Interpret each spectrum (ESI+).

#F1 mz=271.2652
55.0553 112 C4H7+
57.0710 449 C4H9+
69.0709 172 C5H9+
71.0864 269 C5H11+
81.0707 83 C6H9+
83.0864 162 C6H11+
85.1020 152 C6H13+
89.0603 48
93.0704 54 C7H9+
95.0861 82 C7H11+
97.0653 63 C6H9O+
97.1019 119 C7H13+
103.0760 329 C5H11O2+
109.1016 31 C8H13+
111.0806 54 C7H11O+
117.0915 183 C6H13O2+
121.1017 27 C9H13+
125.0964 61 C8H13O+
131.1068 32 C7H15O2+
135.1169 60 C10H15+
149.1324 56 C11H17+
271.2632 999 C17H35O2+ (precursor)
Which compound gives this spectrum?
Likely formula C17H34O2 ([M+H]+, ion C17H35O2+). Class: Fatty Acyls. Elutes at 2134 s.
Chance of each structure for C17H34O2 [M+H]+: Methyl hexadecanoate, CCCCCCCCCCCCCCCC(=O)OC (38%); not listed (62%)

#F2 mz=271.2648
55.0554 118 C4H7+
57.0710 535 C4H9+
59.0501 36 C3H7O+
69.0709 191 C5H9+
71.0865 293 C5H11+
73.0657 58 C4H9O+
81.0706 76 C6H9+
83.0864 169 C6H11+
85.1019 136 C6H13+
89.0604 60
95.0864 99 C7H11+
97.0653 57 C6H9O+
97.1020 152 C7H13+
103.0759 365 C5H11O2+
109.1018 56 C8H13+
111.0812 49 C7H11O+
117.0915 220 C6H13O2+
121.1013 77 C9H13+
125.0965 61 C8H13O+
131.1073 59 C7H15O2+
135.1171 80 C10H15+
271.2631 999 C17H35O2+ (precursor)
What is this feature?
Likely formula C17H34O2 ([M+H]+, ion C17H35O2+). Class: Fatty Acyls. Elutes at 2137 s.
Chance of each structure for C17H34O2 [M+H]+: Methyl hexadecanoate, CCCCCCCCCCCCCCCC(=O)OC (38%); not listed (62%)

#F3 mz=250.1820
52.0574 12
57.0708 23 C4H9+
59.0308 12
98.0605 19 C5H8NO+
110.0603 25 C6H8NO+
120.0811 64 C8H10N+
153.1274 82 C10H17O+ (loss of C5H7NO)
164.1071 17 C10H14NO+ (loss of C5H10O)
166.0863 66 C9H12NO2+ (loss of C6H12)
175.9942 15
203.9386 25
208.9438 26
222.1857 76 C14H24NO+ (loss of CO)
226.9546 100
232.1699 149 C15H22NO+ (loss of H2O)
250.1802 999 C15H24NO2+ (precursor)
Annotation?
Composition C15H24NO2+; not identified further. Elutes at 2132 s.

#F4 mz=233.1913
67.0553 218 C5H7+
81.0707 260 C6H9+
83.0863 122 C6H11+
93.0706 163 C7H9+
95.0498 133 C6H7O+
95.0863 279 C7H11+
105.0704 114 C8H9+
107.0862 160 C8H11+
109.1017 261 C8H13+
119.0859 157 C9H11+
121.1016 251 C9H13+
123.1172 122 C9H15+
131.0859 117 C10H11+
133.1015 200 C10H13+
135.1170 248 C10H15+ (loss of C6H10O)
145.1013 113 C11H13+ (loss of C5H12O)
147.1169 148 C11H15+ (loss of C5H10O)
151.1119 137 C10H15O+ (loss of C6H10)
163.1116 128 C11H15O+ (loss of C5H10)
175.1483 120 C13H19+ (loss of C3H6O)
215.1798 267 C16H23+ (loss of H2O)
233.1901 999 C16H25O+ (precursor)
Identity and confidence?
Composition C16H25O+; not identified further. Elutes at 2139 s.

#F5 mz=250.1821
57.0709 32 C4H9+
71.0502 20 C4H7O+
72.9870 26
110.0606 35 C6H8NO+
120.0812 114 C8H10N+
153.1279 97 C10H17O+ (loss of C5H7NO)
166.0865 102 C9H12NO2+ (loss of C6H12)
203.9389 56
207.0646 23
208.9443 39
222.1851 104 C14H24NO+ (loss of CO)
226.9546 144
232.1701 158 C15H22NO+ (loss of H2O)
250.1801 999 C15H24NO2+ (precursor)
Identity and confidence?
Composition C15H24NO2+; not identified further. Elutes at 2130 s.

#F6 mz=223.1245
83.0500 97
87.0447 33
125.0969 119
127.0395 106
168.0807 149 C12H10N+ (loss of C3H5N)
183.1044 974 C13H13N+•
191.0458 34
196.1122 999 C14H14N+ (loss of HCN)
223.1231 825 C15H15N2+ (precursor)
Best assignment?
Likely formula C15H14N2 ([M+H]+, ion C15H15N2+). Elutes at 2136 s.

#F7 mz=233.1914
67.0553 228 C5H7+
79.0551 111 C6H7+
81.0707 291 C6H9+
83.0865 117 C6H11+
93.0706 151 C7H9+
95.0498 128 C6H7O+
95.0863 312 C7H11+
107.0861 151 C8H11+
109.1017 248 C8H13+
119.0861 155 C9H11+
121.1015 249 C9H13+
123.1172 113 C9H15+
133.1012 238 C10H13+
135.1169 194 C10H15+ (loss of C6H10O)
145.1015 111 C11H13+ (loss of C5H12O)
147.1170 161 C11H15+ (loss of C5H10O)
151.1118 132 C10H15O+ (loss of C6H10)
159.1171 120 C12H15+ (loss of C4H10O)
163.1119 120 C11H15O+ (loss of C5H10)
191.1795 138 C14H23+ (loss of C2H2O)
215.1794 284 C16H23+ (loss of H2O)
233.1901 999 C16H25O+ (precursor)
What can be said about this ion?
Composition C16H25O+; not identified further. Elutes at 2138 s.

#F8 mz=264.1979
134.0601 270 C8H8NO+
148.0757 143 C9H10NO+
189.1149 40
222.1131 24
246.1852 548 C16H24NO+ (loss of H2O)
264.1957 999 C16H26NO2+ (precursor)
Which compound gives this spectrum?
Likely formula C16H25NO2 ([M+H]+, ion C16H26NO2+). Elutes at 2130 s.

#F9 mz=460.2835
68.0506 72 C4H6N+
92.0507 41 C6H6N+
109.0766 999 C6H9N2+
135.0556 564 C7H7N2O+
163.0505 671 C8H7N2O2+
175.0876 36
177.0666 139 C9H9N2O2+
195.0762 177 C9H11N2O3+
248.2013 271 C16H26NO+
264.1964 35
266.2112 228 C16H28NO2+
274.1801 235 C17H24NO2+
292.1909 260 C17H26NO3+
352.2134 107 C19H30NO5+
382.2509 69 C23H32N3O2+ (loss of C2H6O3)
410.2443 80 C24H32N3O3+ (loss of CH6O2)
442.2748 43
460.2819 229 C25H38N3O5+ (precursor)
What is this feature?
Composition C25H38N3O5+; not identified further. Elutes at 2138 s.

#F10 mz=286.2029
71.0501 209 C4H7O+
81.0707 75 C6H9+
85.0656 76 C5H9O+
95.0863 85 C7H11+
110.0607 110 C6H8NO+
111.0445 352 C6H7O2+
127.0392 537 C6H7O3+
135.1175 75 C10H15+
153.1274 531 C10H17O+
168.1023 118 C9H14NO2+
173.1329 164 C13H17+
187.1482 123 C14H19+ (loss of CH9NO4)
205.1594 202 C14H21O+ (loss of CH7NO3)
215.1435 104 C15H19O+ (loss of H9NO3)
222.1861 131 C14H24NO+ (loss of CH2O2 + H2O)
223.1688 160 C14H23O2+ (loss of CH5NO2)
232.1698 359 C15H22NO+ (loss of 3 H2O)
233.1538 347 C15H21O2+ (loss of 2 H2O + NH3)
250.1802 999 C15H24NO2+ (loss of 2 H2O)
251.1643 433 C15H23O3+ (loss of H2O + NH3)
268.1905 199 C15H26NO3+ (loss of H2O)
269.1754 154 C15H25O4+ (loss of NH3)
What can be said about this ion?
Composition C15H28NO4+; not identified further. Elutes at 2136 s.

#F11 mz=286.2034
71.0502 178 C4H7O+
95.0863 80 C7H11+
98.0606 81 C5H8NO+
110.0608 90 C6H8NO+
111.0446 322 C6H7O2+
127.0393 527 C6H7O3+
147.0806 92 C10H11O+
153.1276 498 C10H17O+
164.1072 88
168.1020 287 C9H14NO2+
173.1329 172 C13H17+
187.1480 109 C14H19+ (loss of CH9NO4)
205.1591 158 C14H21O+ (loss of CH7NO3)
215.1434 101 C15H19O+ (loss of H9NO3)
222.1857 136 C14H24NO+ (loss of CH2O2 + H2O)
223.1691 224 C14H23O2+ (loss of CH5NO2)
232.1697 362 C15H22NO+ (loss of 3 H2O)
233.1535 288 C15H21O2+ (loss of 2 H2O + NH3)
250.1803 999 C15H24NO2+ (loss of 2 H2O)
251.1643 412 C15H23O3+ (loss of H2O + NH3)
268.1909 278 C15H26NO3+ (loss of H2O)
269.1749 99 C15H25O4+ (loss of NH3)
Annotation?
Composition C15H28NO4+; not identified further. Elutes at 2133 s.

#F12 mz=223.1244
83.0499 85
125.0965 82
127.0398 72
168.0808 99 C12H10N+ (loss of C3H5N)
182.0970 53 C13H12N+ (loss of C2H3N)
183.1044 995 C13H13N+•
196.1123 999 C14H14N+ (loss of HCN)
223.1229 770 C15H15N2+ (precursor)
Best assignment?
Likely formula C15H14N2 ([M+H]+, ion C15H15N2+). Elutes at 2138 s.

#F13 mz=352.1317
53.0558 40
63.0437 54 C2H7O2+
174.0558 116 C10H8NO2+
180.0131 58
231.0916 95 C16H11N2+
233.1084 424 C16H13N2+
248.0941 285 C16H12N2O+•
259.0864 999 C17H11N2O+ (loss of C2H7NO3)
263.1179 260 C17H15N2O+ (loss of C2H3NO3)
264.1277 81
276.1132 899 C17H14N3O+ (loss of C2H4O3)
290.1289 69 C18H16N3O+ (loss of CH2O3)
291.1140 469 C18H15N2O2+ (loss of CH3NO2)
308.1393 666 C18H18N3O2+ (loss of CO2)
320.1037 92 C18H14N3O3+ (loss of CH4O)
352.1295 71 C19H18N3O4+ (precursor)
What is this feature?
Composition C19H18N3O4+; not identified further. Elutes at 2131 s.

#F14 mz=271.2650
55.0553 99 C4H7+
57.0710 499 C4H9+
69.0710 160 C5H9+
71.0865 293 C5H11+
73.0656 26 C4H9O+
81.0707 61 C6H9+
83.0863 141 C6H11+
85.1019 157 C6H13+
95.0864 92 C7H11+
97.0654 54 C6H9O+
97.1020 146 C7H13+
103.0759 364 C5H11O2+
109.1016 70 C8H13+
111.0808 28 C7H11O+
111.1173 26 C8H15+
117.0914 195 C6H13O2+
121.1017 63 C9H13+
125.0965 53 C8H13O+
131.1069 31 C7H15O2+
135.1169 70 C10H15+
253.2005 31
271.2633 999 C17H35O2+ (precursor)
Best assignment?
Likely formula C17H34O2 ([M+H]+, ion C17H35O2+). Class: Fatty Acyls. Elutes at 2133 s.
Chance of each structure for C17H34O2 [M+H]+: Methyl hexadecanoate, CCCCCCCCCCCCCCCC(=O)OC (38%); not listed (62%)

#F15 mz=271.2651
55.0553 99 C4H7+
57.0709 474 C4H9+
59.0500 31 C3H7O+
69.0710 172 C5H9+
71.0865 291 C5H11+
81.0707 79 C6H9+
83.0864 180 C6H11+
85.1019 121 C6H13+
89.0604 64
95.0862 96 C7H11+
97.0654 63 C6H9O+
97.1016 114 C7H13+
103.0759 384 C5H11O2+
109.1015 55 C8H13+
111.0811 60 C7H11O+
117.0914 185 C6H13O2+
121.1014 63 C9H13+
125.0967 46 C8H13O+
131.1069 57 C7H15O2+
135.1169 69 C10H15+
163.1481 30
271.2630 999 C17H35O2+ (precursor)
Annotation?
Likely formula C17H34O2 ([M+H]+, ion C17H35O2+). Class: Fatty Acyls. Elutes at 2131 s.
Chance of each structure for C17H34O2 [M+H]+: Methyl hexadecanoate, CCCCCCCCCCCCCCCC(=O)OC (38%); not listed (62%)

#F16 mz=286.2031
71.0501 232 C4H7O+
95.0863 108 C7H11+
98.0607 85 C5H8NO+
110.0606 94 C6H8NO+
111.0448 307 C6H7O2+
119.0860 89 C9H11+
127.0393 606 C6H7O3+
135.1171 104 C10H15+
153.1276 593 C10H17O+
168.1022 189 C9H14NO2+
173.1323 180 C13H17+
187.1484 108 C14H19+ (loss of CH9NO4)
205.1585 176 C14H21O+ (loss of CH7NO3)
215.1427 123 C15H19O+ (loss of H9NO3)
222.1853 125 C14H24NO+ (loss of CH2O2 + H2O)
223.1698 226 C14H23O2+ (loss of CH5NO2)
232.1697 330 C15H22NO+ (loss of 3 H2O)
233.1535 362 C15H21O2+ (loss of 2 H2O + NH3)
250.1804 999 C15H24NO2+ (loss of 2 H2O)
251.1642 424 C15H23O3+ (loss of H2O + NH3)
268.1911 246 C15H26NO3+ (loss of H2O)
269.1742 126 C15H25O4+ (loss of NH3)
Which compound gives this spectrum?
Composition C15H28NO4+; not identified further. Elutes at 2135 s.

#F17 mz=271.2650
55.0554 107 C4H7+
57.0710 509 C4H9+
69.0709 188 C5H9+
71.0865 275 C5H11+
81.0706 58 C6H9+
83.0864 167 C6H11+
85.1020 151 C6H13+
89.0604 67
93.0705 32 C7H9+
95.0860 87 C7H11+
97.0653 31 C6H9O+
97.1017 126 C7H13+
103.0760 385 C5H11O2+
107.0859 31 C8H11+
109.1015 31 C8H13+
111.1173 33 C8H15+
117.0914 202 C6H13O2+
121.1013 67 C9H13+
131.1068 77 C7H15O2+
135.1170 59 C10H15+
149.1322 30 C11H17+
271.2631 999 C17H35O2+ (precursor)
What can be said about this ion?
Likely formula C17H34O2 ([M+H]+, ion C17H35O2+). Class: Fatty Acyls. Elutes at 2136 s.
Chance of each structure for C17H34O2 [M+H]+: Methyl hexadecanoate, CCCCCCCCCCCCCCCC(=O)OC (38%); not listed (62%)

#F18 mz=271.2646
55.0552 90 C4H7+
57.0710 467 C4H9+
69.0708 199 C5H9+
71.0865 257 C5H11+
73.0657 52 C4H9O+
81.0707 80 C6H9+
83.0863 150 C6H11+
85.1020 125 C6H13+
89.0603 27
93.0705 28 C7H9+
95.0862 91 C7H11+
97.0653 61 C6H9O+
97.1017 131 C7H13+
103.0759 347 C5H11O2+
109.1017 51 C8H13+
111.0810 54 C7H11O+
117.0913 202 C6H13O2+
121.1017 58 C9H13+
125.0967 80 C8H13O+
131.1071 52 C7H15O2+
135.1169 46 C10H15+
271.2632 999 C17H35O2+ (precursor)
What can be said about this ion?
Likely formula C17H34O2 ([M+H]+, ion C17H35O2+). Class: Fatty Acyls. Elutes at 2139 s.
Chance of each structure for C17H34O2 [M+H]+: Methyl hexadecanoate, CCCCCCCCCCCCCCCC(=O)OC (38%); not listed (62%)

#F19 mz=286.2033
71.0502 204 C4H7O+
98.0610 72 C5H8NO+
110.0610 95 C6H8NO+
111.0445 323 C6H7O2+
119.0863 73 C9H11+
127.0392 529 C6H7O3+
135.1171 67 C10H15+
153.1275 582 C10H17O+
164.1084 81
168.1018 229 C9H14NO2+
173.1328 166 C13H17+
187.1493 118 C14H19+ (loss of CH9NO4)
205.1586 210 C14H21O+ (loss of CH7NO3)
215.1445 124 C15H19O+ (loss of H9NO3)
222.1859 162 C14H24NO+ (loss of CH2O2 + H2O)
223.1695 189 C14H23O2+ (loss of CH5NO2)
232.1696 351 C15H22NO+ (loss of 3 H2O)
233.1537 317 C15H21O2+ (loss of 2 H2O + NH3)
250.1802 999 C15H24NO2+ (loss of 2 H2O)
251.1642 430 C15H23O3+ (loss of H2O + NH3)
268.1913 288 C15H26NO3+ (loss of H2O)
269.1750 156 C15H25O4+ (loss of NH3)
Which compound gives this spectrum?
Composition C15H28NO4+; not identified further. Elutes at 2131 s.

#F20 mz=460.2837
68.0505 49 C4H6N+
92.0505 108 C6H6N+
109.0766 999 C6H9N2+
135.0555 583 C7H7N2O+
163.0503 728 C8H7N2O2+
177.0663 123 C9H9N2O2+
195.0766 191 C9H11N2O3+
248.2007 249 C16H26NO+
266.2117 276 C16H28NO2+
274.1800 235 C17H24NO2+
292.1908 298 C17H26NO3+
352.2123 52 C19H30NO5+
382.2520 54
410.2450 130 C24H32N3O3+ (loss of CH6O2)
428.2551 49 C24H34N3O4+ (loss of CH4O)
442.2709 102 C25H36N3O4+ (loss of H2O)
460.2854 225 C25H38N3O5+ (precursor)
Identity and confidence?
Composition C25H38N3O5+; not identified further. Elutes at 2137 s.

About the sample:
Sample origin: Streptomyces coelicolor
Mass spectrometer: Diones UltiMate 3000
Preparation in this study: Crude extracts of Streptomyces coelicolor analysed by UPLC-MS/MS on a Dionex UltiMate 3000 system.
Dataset: Streptomyces data August 2019
Tags: Streptomyces
